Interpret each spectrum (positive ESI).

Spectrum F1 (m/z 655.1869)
(57.0344;22) <C3H5O+> | (71.0502;33) | (85.0294;37) <C4H5O2+> | (153.0181;29) <C7H5O4+> | (258.0530;65) <C14H10O5+•> | (259.0581;18) | (286.0466;44) <C15H10O6+•> | (287.0557;14) <C15H11O6+> | (303.0508;25) <C15H11O7+> | (314.0414;16) <C16H10O7+•> | (315.0483;17) | (331.0440;100) <C16H11O8+> | (332.0517;16) | (347.0773;22)
Result: The ion is C29H35O17+.

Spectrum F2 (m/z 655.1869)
(57.0354;17) | (71.0504;43) | (85.0290;39) <C4H5O2+> | (153.0193;31) | (258.0518;69) <C14H10O5+•> | (259.0591;16) <C14H11O5+> | (286.0464;45) <C15H10O6+•> | (287.0548;17) <C15H11O6+> | (302.0427;14) <C15H10O7+•> | (303.0503;27) <C15H11O7+> | (314.0412;16) <C16H10O7+•> | (331.0443;100) <C16H11O8+> | (332.0522;16) <C16H12O8+•> | (347.0768;27) <C17H15O8+>
Result: The ion is C29H35O17+.

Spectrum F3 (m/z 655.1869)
(57.0349;16) | (71.0502;43) | (85.0295;39) | (153.0195;28) | (258.0525;71) <C14H10O5+•> | (259.0591;18) | (286.0461;44) | (287.0565;16) | (303.0505;29) <C15H11O7+> | (314.0423;16) <C16H10O7+•> | (315.0482;16) | (331.0451;100) <C16H11O8+> | (332.0511;20) | (347.0757;28) <C17H15O8+>
Result: The ion is C29H35O17+.

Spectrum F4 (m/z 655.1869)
(57.0347;18) | (71.0505;40) | (85.0288;47) <C4H5O2+> | (153.0184;28) <C7H5O4+> | (258.0522;74) <C14H10O5+•> | (259.0588;17) | (286.0474;41) <C15H10O6+•> | (287.0554;16) <C15H11O6+> | (303.0500;33) <C15H11O7+> | (314.0414;17) <C16H10O7+•> | (315.0490;17) <C16H11O7+> | (331.0446;100) <C16H11O8+> | (332.0513;20) | (347.0756;30) <C17H15O8+>
Result: The ion is C29H35O17+. Likely class: Flavonoids.

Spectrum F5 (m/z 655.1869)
(57.0339;20) <C3H5O+> | (71.0497;36) <C4H7O+> | (85.0285;34) <C4H5O2+> | (153.0207;25) | (244.0334;16) | (258.0516;73) <C14H10O5+•> | (259.0589;15) | (286.0471;43) <C15H10O6+•> | (302.0437;15) | (303.0502;30) <C15H11O7+> | (314.0414;22) <C16H10O7+•> | (315.0473;17) | (331.0457;100) <C16H11O8+> | (347.0757;24) <C17H15O8+>
Result: The ion is C29H35O17+.

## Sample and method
Organism: Ginkgo biloba
Acquired on: 6520B Q-TOF LC/MS
Run type: standard
Dataset: MS/MS spectra of 48 purified compounds from Ginkgo Biloba
Keywords: Purified compounds from Ginkgo Biloba
MassIVE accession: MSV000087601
